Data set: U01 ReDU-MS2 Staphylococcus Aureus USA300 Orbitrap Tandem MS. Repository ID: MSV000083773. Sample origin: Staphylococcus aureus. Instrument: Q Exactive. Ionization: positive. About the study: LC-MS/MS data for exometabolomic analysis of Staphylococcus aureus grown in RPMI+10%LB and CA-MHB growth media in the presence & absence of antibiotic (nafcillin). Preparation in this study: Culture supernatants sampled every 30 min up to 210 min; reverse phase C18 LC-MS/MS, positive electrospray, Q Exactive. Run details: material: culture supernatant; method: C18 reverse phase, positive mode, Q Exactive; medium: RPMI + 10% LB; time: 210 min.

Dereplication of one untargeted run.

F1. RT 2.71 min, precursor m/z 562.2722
Major [above 30% of base peak] at m/z 72.081 [C4H10N+]	249.072 [C8H13N2O7+]	86.097 [C5H12N+]	197.129 [C10H17N2O2+]	84.081 [C5H10N+]	348.140 [C13H22N3O8+]	129.103 [C6H13N2O+]	296.197 [C15H26N3O3+].
Moderate [10-30%] at m/z 173.129 [C8H17N2O2+]	70.065 [C4H8N+]	215.139 [C10H19N2O3+]	187.145 [C9H19N2O2+]	215.103 [C9H15N2O4+]	134.045 [C4H8NO4+].
What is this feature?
Likely formula C23H39N5O11 ([M+H]+, ion C23H40N5O11+). (p = 0.96).
Candidates for C23H39N5O11 [M+H]+, with the chance of each: CCC(C)C(N)C(=O)NC(C(=O)NC(C(=O)NC(CC(=O)O)C(=O)NC(CC(=O)O)C(=O)O)C(C)C)C(C)O (in silico), p=0.17; none of these, p=0.83

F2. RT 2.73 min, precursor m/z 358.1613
Major [above 30% of base peak] at m/z 72.081 [C4H10N+]	118.086 [C5H12NO2+]	84.045 [C4H6NO+]	70.065 [C4H8N+]	86.097 [C5H12N+].
Moderate [10-30%] at m/z 129.103 [C6H13N2O+]	241.082 [C10H13N2O5+ (C5H11NO2 lost)]	84.081 [C5H10N+]	195.077 [C9H11N2O3+ (C6H13NO4 lost)]	102.055 [C4H8NO2+].
Minor [below 10%] at m/z 110.071 [C5H8N3+]	129.066 [C5H9N2O2+]	229.118 [C10H17N2O4+ (C5H7NO3 lost)]	183.113 [C9H15N2O2+ (C6H9NO5 lost)].
What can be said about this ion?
Composition C15H24N3O7+; not identified further. (p = 1.00)

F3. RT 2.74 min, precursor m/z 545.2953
Major [above 30% of base peak] at m/z 244.129 [C10H18N3O4+]	70.065 [C4H8N+]	86.097 [C5H12N+].
Moderate [10-30%] at m/z 147.077 [C5H11N2O3+]	245.133	230.114 [C9H16N3O4+].
Minor [below 10%] at m/z 227.102 [C10H15N2O4+]	125.071 [C6H9N2O+]	226.119 [C10H16N3O3+]	130.050 [C5H8NO3+]	284.139 [C16H18N3O2+]	345.177 [C14H25N4O6+]	129.103 [C6H13N2O+]	159.092.
Identity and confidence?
Likely formula C23H40N6O9 ([M+H]+, ion C23H41N6O9+). (p = 0.95)

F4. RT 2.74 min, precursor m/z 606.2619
Major [above 30% of base peak] at m/z 217.082 [C8H13N2O5+]	203.103 [C8H15N2O4+]	245.077 [C9H13N2O6+]	102.055 [C4H8NO2+]	70.029 [C3H4NO+]	231.098 [C9H15N2O5+]	86.097 [C5H12N+]	140.071 [C7H10NO2+]	84.045 [C4H6NO+]	74.060 [C3H8NO+].
Moderate [10-30%] at m/z 376.171 [C15H26N3O8+]	130.050 [C5H8NO3+]	70.065 [C4H8N+]	199.072 [C8H11N2O4+].
What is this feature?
Likely formula C24H39N5O13 ([M+H]+, ion C24H40N5O13+). (p = 0.94)

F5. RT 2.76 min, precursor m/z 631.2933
Major [above 30% of base peak] at m/z 70.065 [C4H8N+]	344.182 [C15H26N3O6+]	227.103 [C10H15N2O4+]	199.108 [C9H15N2O3+]	86.097 [C5H12N+].
Moderate [10-30%] at m/z 84.081 [C5H10N+]	72.081 [C4H10N+]	157.097 [C7H13N2O2+]	229.118 [C10H17N2O4+].
Minor [below 10%] at m/z 84.044 [C4H6NO+]	185.092 [C8H13N2O3+]	244.130 [C10H18N3O4+]	616.503	183.114 [C9H15N2O2+].
Annotation?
Likely formula C26H42N6O12 ([M+H]+, ion C26H43N6O12+). Class: Polypeptides. (p = 0.97)

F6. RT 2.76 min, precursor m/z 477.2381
Major [above 30% of base peak] at m/z 229.155 [C11H21N2O3+]	70.065 [C4H8N+]	249.090	214.054 [C9H12NO3S+]	151.063 [C8H9NO2+•].
Moderate [10-30%] at m/z 150.055 [C8H8NO2+]	69.034 [C4H5O+]	157.097 [C7H13N2O2+]	74.060 [C3H8NO+]	168.066 [C8H10NO3+]	230.158.
Minor [below 10%] at m/z 86.097 [C5H12N+]	124.040 [C6H6NO2+]	84.081 [C5H10N+].
Best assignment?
Composition C20H37N4O7S+; not identified further. (p = 0.97)

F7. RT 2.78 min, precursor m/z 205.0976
Major [above 30% of base peak] at m/z 188.071 [C11H10NO2+ (NH3 lost)]	146.060 [C9H8NO+ (C2H5NO lost)]	120.081 [C8H10N+ (C3H3NO2 lost)].
Moderate [10-30%] at m/z 205.098 [precursor]	132.081 [C9H10N+ (C2H3NO2 lost)]	116.053.
Minor [below 10%] at m/z 177.103 [C10H13N2O+ (CO lost)]	121.084	189.074	118.065 [C8H8N+ (C3H5NO2 lost)]	160.076 [C10H10NO+ (CH3NO lost)]	144.081 [C10H10N+ (CH3NO2 lost)]	154.978	91.914.
Which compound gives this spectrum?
Composition C11H13N2O2+; not identified further. (p = 1.00).
Candidates for C11H12N2O2 [M+H]+, with the chance of each: O=C1CNC(=O)C(Cc2ccccc2)N1, p=0.25; none of these, p=0.75

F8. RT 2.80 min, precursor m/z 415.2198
Major [above 30% of base peak] at m/z 70.065 [C4H8N+]	229.155 [C11H21N2O3+ (C7H10N2O4 lost)].
Moderate [10-30%] at m/z 245.113 [C10H17N2O5+ (C8H14N2O2 lost)]	86.097 [C5H12N+].
Minor [below 10%] at m/z 129.103 [C6H13N2O+]	72.081 [C4H10N+]	116.071 [C5H10NO2+]	230.158	84.081 [C5H10N+]	183.150 [C10H19N2O+]	136.076 [C8H10NO+]	159.077 [C6H11N2O3+]	141.066 [C6H9N2O2+]	85.029 [C4H5O2+].
Best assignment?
Likely formula C18H30N4O7 ([M+H]+, ion C18H31N4O7+). (p = 0.99)

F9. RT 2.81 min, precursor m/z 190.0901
Major [above 30% of base peak] at m/z 101.042 [C5H9S+ (C3H7NO2 lost)]	173.063 [C8H13O2S+ (NH3 lost)]	190.090 [precursor]	69.070 [C5H9+ (C3H7NO2S lost)].
Moderate [10-30%] at m/z 86.097 [C5H12N+ (C3H4O2S lost)]	58.995 [C2H3S+ (C6H13NO2 lost)]	167.977	144.085 [C7H14NS+ (CH2O2 lost)].
Minor [below 10%] at m/z 150.014	67.055 [C5H7+ (C3H9NO2S lost)]	139.983	86.990 [C3H3OS+ (C5H13NO lost)]	105.001 [C3H5O2S+ (C5H11N lost)]	174.067.
What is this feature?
Likely formula C8H15NO2S ([M+H]+, ion C8H16NO2S+). (p = 0.98).
Candidates for C8H15NO2S [M+H]+, with the chance of each: 2-(2-methylpropyl)-1,3-thiazolidine-4-carboxylic acid, CC(C)CC1NC(C(=O)O)CS1, p=0.10; 2-butan-2-yl-1,3-thiazolidine-4-carboxylic acid, CCC(C)C1NC(C(=O)O)CS1, p=0.10; 2-butyl-1,3-thiazolidine-4-carboxylic acid, CCCCC1NC(C(=O)O)CS1, p=0.07; 2-(tert-butyl)-1,3-thiazolane-4-carboxylic acid, CC(C)(C)C1NC(C(=O)O)CS1, p=0.04; 2,2-diethyl-1,3-thiazolidine-4-carboxylic acid, CCC1(CC)NC(C(=O)O)CS1, p=0.03; none of these, p=0.66

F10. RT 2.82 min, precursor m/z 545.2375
Major [above 30% of base peak] at m/z 70.065 [C4H8N+]	86.097 [C5H12N+]	125.071 [C6H9N2O+].
Moderate [10-30%] at m/z 187.072 [C7H11N2O4+]	300.155 [C13H22N3O5+]	72.081 [C4H10N+]	256.145 [C15H18N3O+]	247.129 [C10H19N2O5+]	284.140 [C16H18N3O2+]	102.055 [C4H8NO2+]	159.092 [C10H11N2+]	74.060 [C3H8NO+]	147.077 [C5H11N2O3+].
Minor [below 10%] at m/z 148.061 [C5H10NO4+].
Annotation?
Likely formula C25H32N6O8 ([M+H]+, ion C25H33N6O8+). (p = 0.92).
Candidates for C25H32N6O8 [M+H]+, with the chance of each: NC(=O)CCC(NC(=O)C(CC(=O)O)NC(=O)C(Cc1c[nH]c2ccccc12)NC(=O)C1CCCN1)C(=O)O (in silico), p=0.22; none of these, p=0.78

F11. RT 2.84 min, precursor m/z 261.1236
Major [above 30% of base peak] at m/z 261.124 [precursor]	70.065 [C4H8N+ pyrrolinium (proline/pyrrolidine immonium)]	136.076 [C8H10NO+ tyrosine immonium]	107.049 [C7H7O+ hydroxybenzyl].
Moderate [10-30%] at m/z 155.082 [C7H11N2O2+ (piece *C1N=C(O)C2CCCN2C1=O)]	233.129 [C13H17N2O2+ (CO lost)].
Minor [below 10%] at m/z 86.097	154.074	137.079	147.044 [C9H7O2+ (C5H10N2O lost)]	98.060 [C5H8NO+ (C9H9NO2 lost)]	71.069	113.071 [C5H9N2O+ (C9H8O2 lost)]	188.108 [C12H14NO+ (C2H3NO2 lost)].
Best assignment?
Putatively cyclo(tyrosyl-prolyl) (C14H16N2O3, [M+H]+): O=C1C(Cc2ccc(O)cc2)N=C(O)C2CCCN12

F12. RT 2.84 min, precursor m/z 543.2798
Major [above 30% of base peak] at m/z 70.065 [C4H8N+]	373.172 [C15H25N4O7+ (C8H14N2O2 lost)]	226.119 [C10H16N3O3+]	244.129 [C10H18N3O4+].
Moderate [10-30%] at m/z 115.087 [C5H11N2O+]	258.108 [C10H16N3O5+]	86.097 [C5H12N+]	147.077 [C5H11N2O3+]	374.175	198.124 [C9H16N3O2+].
Minor [below 10%] at m/z 143.118 [C7H15N2O+]	259.093 [C10H15N2O6+]	356.145 [C15H22N3O7+ (C8H17N3O2 lost)]	276.119 [C10H18N3O6+].
What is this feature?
Likely formula C23H38N6O9 ([M+H]+, ion C23H39N6O9+). (p = 0.99).
Candidates for C23H38N6O9 [M+H]+, with the chance of each: CCC(C)C(NC(=O)CN)C(=O)N1CCCC1C(=O)NC(CCC(N)=O)C(=O)NC(CCC(=O)O)C(=O)O (in silico), p=0.10; CC(C)CC(NC(=O)CN)C(=O)N1CCCC1C(=O)NC(CCC(N)=O)C(=O)NC(CCC(=O)O)C(=O)O (in silico), p=0.07; none of these, p=0.83

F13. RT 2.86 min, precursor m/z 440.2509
Major [above 30% of base peak] at m/z 70.065 [C4H8N+]	212.103 [C9H14N3O3+].
Moderate [10-30%] at m/z 86.096 [C5H12N+]	213.124 [C10H17N2O3+]	440.251 [precursor]	227.102 [C10H15N2O4+]	116.071 [C5H10NO2+]	183.150 [C10H19N2O+]	169.134 [C9H17N2O+]	327.166 [C14H23N4O5+ (C6H11NO lost)]	129.103 [C6H13N2O+]	197.129 [C10H17N2O2+]	72.081 [C4H10N+]	195.077 [C9H11N2O3+].
What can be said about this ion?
Likely formula C20H33N5O6 ([M+H]+, ion C20H34N5O6+). (p = 0.97).
Candidates for C20H33N5O6 [M+H]+, with the chance of each: CCC(C)C(N)C(=O)N1CCCC1C(=O)NC(CC(N)=O)C(=O)N1CCCC1C(=O)O (in silico), p=0.13; none of these, p=0.87

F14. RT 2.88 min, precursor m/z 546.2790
Major [above 30% of base peak] at m/z 86.097 [C5H12N+].
Moderate [10-30%] at m/z 187.072 [C7H11N2O4+]	300.156 [C13H22N3O5+]	72.081 [C4H10N+]	247.129 [C10H19N2O5+]	148.061 [C5H10NO4+]	159.077 [C6H11N2O3+]	185.165 [C10H21N2O+].
Minor [below 10%] at m/z 70.065 [C4H8N+]	141.066 [C6H9N2O2+]	87.100	399.224	213.160 [C11H21N2O2+]	301.159.
Annotation?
Likely formula C23H39N5O10 ([M+H]+, ion C23H40N5O10+). Class: Carboxylic acids and derivatives. (p = 0.98).
Candidates for C23H39N5O10 [M+H]+, with the chance of each: CCC(C)C(NC(=O)C(CCC(=O)O)NC(=O)CN)C(=O)NC(C(=O)NC(CCC(=O)O)C(=O)O)C(C)C (in silico), p=0.13; none of these, p=0.87

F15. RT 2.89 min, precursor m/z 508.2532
Major [above 30% of base peak] at m/z 110.071 [C5H8N3+].
Moderate [10-30%] at m/z 86.097 [C5H12N+]	508.253 [precursor]	227.114.
Minor [below 10%] at m/z 209.104 [C9H13N4O2+]	391.209 [C18H27N6O4+ (C4H7NO3 lost)]	419.204 [C19H27N6O5+ (C3H7NO2 lost)]	111.075	156.077	181.109	138.067	166.061.
Annotation?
Likely formula C22H33N7O7 ([M+H]+, ion C22H34N7O7+). (p = 0.96).
Candidates for C22H33N7O7 [M+H]+, with the chance of each: CCC(C)C(NC(=O)CNC(=O)C1CCC(=O)N1)C(=O)NC(Cc1cnc[nH]1)C(=O)NC(C)C(=O)O (in silico), p=0.21; none of these, p=0.79

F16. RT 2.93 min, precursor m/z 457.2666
Major [above 30% of base peak] at m/z 70.065 [C4H8N+]	245.113 [C10H17N2O5+]	86.097 [C5H12N+].
Moderate [10-30%] at m/z 72.081 [C4H10N+]	261.123	84.081 [C5H10N+]	129.103 [C6H13N2O+].
Minor [below 10%] at m/z 246.117	136.076 [C8H10NO+]	185.165 [C10H21N2O+]	215.139 [C10H19N2O3+]	110.072 [C5H8N3+]	102.055 [C4H8NO2+]	70.029.
What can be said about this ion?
Likely formula C21H36N4O7 ([M+H]+, ion C21H37N4O7+). (p = 0.96)

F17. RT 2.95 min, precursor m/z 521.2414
Major [above 30% of base peak] at m/z 261.124 [C14H17N2O3+]	70.065 [C4H8N+].
Moderate [10-30%] at m/z 262.128	136.076 [C8H10NO+].
Minor [below 10%] at m/z 155.082 [C7H11N2O2+]	107.049 [C7H7O+]	72.081 [C4H10N+]	120.081	84.081	86.097	129.103.
Annotation?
Composition C28H33N4O6+; not identified further. (p = 1.00)

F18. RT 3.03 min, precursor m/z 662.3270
Major [above 30% of base peak] at m/z 244.129 [C10H18N3O4+]	249.098	70.065 [C4H8N+]	306.120	147.077 [C5H11N2O3+].
Moderate [10-30%] at m/z 221.104 [C10H13N4O2+].
Minor [below 10%] at m/z 227.103 [C10H15N2O4+]	86.097 [C5H12N+]	130.051 [C5H8NO3+]	215.139 [C10H19N2O3+]	391.209	245.133	223.083	419.204.
What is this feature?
Likely formula C29H43N9O9 ([M+H]+, ion C29H44N9O9+). (p = 0.93).
Candidates for C29H43N9O9 [M+H]+, with the chance of each: CCC(C)C(NC(=O)CNC(=O)C(Cc1cnc[nH]1)NC(=O)C1CCC(=O)N1)C(=O)N1CCCC1C(=O)NC(CCC(N)=O)C(=O)O (in silico), p=0.08; CC(C)CC(NC(=O)CNC(=O)C(Cc1cnc[nH]1)NC(=O)C1CCC(=O)N1)C(=O)N1CCCC1C(=O)NC(CCC(N)=O)C(=O)O (in silico), p=0.03; none of these, p=0.89

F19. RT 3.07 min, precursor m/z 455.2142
Major [above 30% of base peak] at m/z 215.139 [C10H19N2O3+]	70.065 [C4H8N+].
Moderate [10-30%] at m/z 216.143.
Minor [below 10%] at m/z 84.045 [C4H6NO+]	169.134 [C9H17N2O+]	195.077	71.069	241.082.
What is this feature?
Composition C20H31N4O8+; not identified further. (p = 0.96)

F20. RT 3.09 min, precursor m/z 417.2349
Major [above 30% of base peak] at m/z 86.097 [C5H12N+].
Moderate [10-30%] at m/z 231.171 [C11H23N2O3+ (C7H10N2O4 lost)]	187.072 [C7H11N2O4+]	159.077 [C6H11N2O3+].
Minor [below 10%] at m/z 141.066 [C6H9N2O2+]	87.100	300.156 [C13H22N3O5+ (C5H11NO2 lost)]	102.055	124.040	70.065	72.081	232.174	69.070	272.160.
Which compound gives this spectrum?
Likely formula C18H32N4O7 ([M+H]+, ion C18H33N4O7+). (p = 0.96)

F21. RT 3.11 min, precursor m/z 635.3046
Major [above 30% of base peak] at m/z 136.076 [C8H10NO+]	215.139 [C10H19N2O3+]	70.065 [C4H8N+]	181.098 [C9H13N2O2+]	292.129 [C14H18N3O4+].
Moderate [10-30%] at m/z 118.087 [C5H12NO2+]	421.172 [C19H25N4O7+]	72.081 [C4H10N+]	209.092 [C10H13N2O3+]	275.103 [C14H15N2O4+].
Minor [below 10%] at m/z 326.172 [C15H24N3O5+]	344.182 [C15H26N3O6+]	216.143	137.080.
Which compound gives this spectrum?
Likely formula C29H42N6O10 ([M+H]+, ion C29H43N6O10+). (p = 0.99).
Candidates for C29H42N6O10 [M+H]+, with the chance of each: CC(C)C(NC(=O)C1CCCN1C(=O)C(CCC(=O)O)NC(=O)C(CCC(N)=O)NC(=O)C(N)Cc1ccc(O)cc1)C(=O)O (in silico), p=0.23; none of these, p=0.77

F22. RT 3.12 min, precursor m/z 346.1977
Major [above 30% of base peak] at m/z 86.097 [C5H12N+].
Moderate [10-30%] at m/z 229.118 [C10H17N2O4+ (C5H11NO2 lost)]	201.124 [C9H17N2O3+ (C6H11NO3 lost)]	233.113 [C9H17N2O5+ (C6H11NO lost)]	183.113 [C9H15N2O2+ (C6H13NO4 lost)].
Minor [below 10%] at m/z 72.081 [C4H10N+]	118.087 [C5H12NO2+]	187.108 [C8H15N2O3+ (C7H13NO3 lost)]	70.065 [C4H8N+]	87.100	69.070 [C5H9+]	84.044 [C4H6NO+]	157.134	198.077.
Identity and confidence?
Likely formula C15H27N3O6 ([M+H]+, ion C15H28N3O6+). (p = 1.00).
Candidates for C15H27N3O6 [M+H]+, with the chance of each: Ile-Asp-Val, CCC(C)C(N)C(=O)NC(CC(=O)O)C(=O)NC(C(=O)O)C(C)C, p=0.48; Leu-Asp-Val, CC(C)CC(N)C(=O)NC(CC(=O)O)C(=O)NC(C(=O)O)C(C)C, p=0.17; none of these, p=0.35

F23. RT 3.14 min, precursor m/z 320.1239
Major [above 30% of base peak] at m/z 70.065 [C4H8N+]	188.071 [C11H10NO2+ (C4H8N2O3 lost)]	120.081 [C8H10N+]	129.103 [C6H13N2O+ (C9H5NO4 lost)].
Moderate [10-30%] at m/z 86.097 [C5H12N+]	84.081 [C5H10N+]	74.060 [C3H8NO+]	130.066 [C9H8N+ (C6H10N2O5 lost)]	278.112	244.166	72.081 [C4H10N+]	84.045 [C4H6NO+]	61.011.
Minor [below 10%] at m/z 205.098 [C11H13N2O2+ (C4H5NO3 lost)].
Best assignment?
Ion C15H18N3O5+; neutral C15H17N3O5, RDBE 9; structure open.

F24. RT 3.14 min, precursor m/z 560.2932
Major [above 30% of base peak] at m/z 217.118 [C9H17N2O4+]	70.065 [C4H8N+]	231.098 [C9H15N2O5+].
Moderate [10-30%] at m/z 203.103 [C8H15N2O4+]	86.097 [C5H12N+].
Minor [below 10%] at m/z 218.122	199.108 [C9H15N2O3+]	330.203	168.066	232.101	74.060	71.069	140.071	344.182.
Annotation?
Likely formula C24H41N5O10 ([M+H]+, ion C24H42N5O10+). Class: Polypeptides. (p = 0.98).
Candidates for C24H41N5O10 [M+H]+, with the chance of each: CCC(C)C(NC(=O)C(CCC(=O)O)NC(=O)C(N)C(C)O)C(=O)N1CCCC1C(=O)NC(C(=O)O)C(C)O (in silico), p=0.20; none of these, p=0.80

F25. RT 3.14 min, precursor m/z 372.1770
Major [above 30% of base peak] at m/z 148.061 [C5H10NO4+]	197.129 [C10H17N2O2+ (C6H9NO5 lost)]	86.097 [C5H12N+]	102.055 [C4H8NO2+]	84.045 [C4H6NO+]	130.050 [C5H8NO3+].
Minor [below 10%] at m/z 70.065 [C4H8N+]	225.123 [C11H17N2O3+ (C5H9NO4 lost)]	198.133	129.066 [C5H9N2O2+]	149.064	141.066 [C6H9N2O2+]	84.081 [C5H10N+]	87.100.
Best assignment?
Likely formula C16H25N3O7 ([M+H]+, ion C16H26N3O7+). Class: Polypeptides. (p = 0.93).
Candidates, with the chance of each: CC(C)CC(NC(=O)C1CCC(=O)N1)C(=O)NC(CCC(=O)O)C(=O)O as [M+H]+ (in silico), p=0.15; Glu-Leu-Glu, CC(C)CC(NC(=O)C(N)CCC(=O)O)C(=O)NC(CCC(=O)O)C(=O)O as [M+H-H2O]+, p=0.10; none of these, p=0.75

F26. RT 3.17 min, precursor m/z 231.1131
Major [above 30% of base peak] at m/z 158.097 [C11H12N+ (C2H3NO2 lost)]	188.071 [C11H10NO2+ (C2H5N lost)]	86.097	214.087 [C13H12NO2+ (NH3 lost)].
Moderate [10-30%] at m/z 231.113 [precursor]	130.066 [C9H8N+ (C4H7NO2 lost)]	159.100	168.081 [C12H10N+ (CH5NO2 lost)].
Minor [below 10%] at m/z 146.061 [C9H8NO+ (C4H7NO lost)]	154.065 [C11H8N+ (C2H7NO2 lost)]	144.082 [C10H10N+ (C3H5NO2 lost)]	102.055 [C4H8NO2+ (C9H7N lost)]	192.052	215.090.
Best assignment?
Level 3: C13H14N2O2 | [M+H]+ | Tetrahydroharman-3-carboxylic acid or isomer | c1ccc2[nH]c3c(c2c1)CC(C(=O)O)NC3C

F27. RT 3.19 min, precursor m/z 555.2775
Major [above 30% of base peak] at m/z 70.065 [C4H8N+]	212.103 [C9H14N3O3+]	327.166	86.097 [C5H12N+].
Moderate [10-30%] at m/z 167.082 [C8H11N2O2+]	184.109 [C8H14N3O2+].
Minor [below 10%] at m/z 110.071 [C5H8N3+]	84.081 [C5H10N+]	72.081 [C4H10N+]	129.102 [C6H13N2O+]	201.124 [C9H17N2O3+]	328.170	116.071 [C5H10NO2+]	230.114 [C9H16N3O4+].
Best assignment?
Likely formula C24H38N6O9 ([M+H]+, ion C24H39N6O9+). (p = 0.98).
Candidates for C24H38N6O9 [M+H]+, with the chance of each: CCC(C)C(NC(=O)C(N)CC(=O)O)C(=O)N1CCCC1C(=O)NC(CC(N)=O)C(=O)N1CCCC1C(=O)O (in silico), p=0.19; none of these, p=0.81

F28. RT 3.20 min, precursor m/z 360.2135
Major [above 30% of base peak] at m/z 86.097 [C5H12N+]	243.134 [C11H19N2O4+ (C5H11NO2 lost)]	215.139 [C10H19N2O3+ (C6H11NO3 lost)].
Moderate [10-30%] at m/z 229.119 [C10H17N2O4+ (C6H13NO2 lost)]	70.065 [C4H8N+]	183.113 [C9H15N2O2+ (C7H15NO4 lost)].
Minor [below 10%] at m/z 102.055 [C4H8NO2+]	72.081 [C4H10N+]	247.129 [C10H19N2O5+ (C6H11NO lost)]	118.087 [C5H12NO2+]	216.143	84.045 [C4H6NO+]	84.081 [C5H10N+]	244.138.
Which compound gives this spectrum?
Likely formula C16H29N3O6 ([M+H]+, ion C16H30N3O6+). (p = 0.99).
Candidates for C16H29N3O6 [M+H]+, with the chance of each: Ile-Glu-Val, CCC(C)C(N)C(=O)NC(CCC(=O)O)C(=O)NC(C(=O)O)C(C)C, p=0.43; Leu-Glu-Val, CC(C)CC(N)C(=O)NC(CCC(=O)O)C(=O)NC(C(=O)O)C(C)C, p=0.09; none of these, p=0.48

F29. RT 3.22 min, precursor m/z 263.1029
Major [above 30% of base peak] at m/z 116.071 [C5H10NO2+ (C8H5NO2 lost)]	120.081 [C8H10N+ (C5H5NO4 lost)].
Moderate [10-30%] at m/z 219.077 [C11H11N2O3+ (C2H4O lost)]	70.065 [C4H8N+ (C9H7NO4 lost)]	158.060 [C10H8NO+ (C3H7NO3 lost)]	130.066 [C9H8N+ (C4H7NO4 lost)].
Minor [below 10%] at m/z 148.051	86.097	175.087 [C10H11N2O+ (C3H4O3 lost)]	117.074	132.045 [C8H6NO+ (C5H9NO3 lost)]	157.076	121.084	84.044.
Best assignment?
Composition C13H15N2O4+; not identified further. (p = 0.92).
Candidates for C13H14N2O4 [M+H]+, with the chance of each: CC(=O)N1C(C(=O)O)CC2(O)c3ccccc3NC12, p=0.16; none of these, p=0.84

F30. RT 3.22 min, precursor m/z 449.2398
Major [above 30% of base peak] at m/z 70.065 [C4H8N+]	279.134 [C14H19N2O4+ (C8H14N2O2 lost)].
Moderate [10-30%] at m/z 280.138	143.118 [C7H15N2O+].
Minor [below 10%] at m/z 72.081 [C4H10N+]	86.097	71.069	171.113	136.076.
Identity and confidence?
Likely formula C22H32N4O6 ([M+H]+, ion C22H33N4O6+). Class: Polypeptides. (p = 0.98).
Candidates for C22H32N4O6 [M+H]+, with the chance of each: CCC(C)C(NC(=O)CN)C(=O)N1CCCC1C(=O)NC(Cc1ccc(O)cc1)C(=O)O (in silico), p=0.09; CC(C)CC(NC(=O)CN)C(=O)N1CCCC1C(=O)NC(Cc1ccc(O)cc1)C(=O)O (in silico), p=0.03; none of these, p=0.88
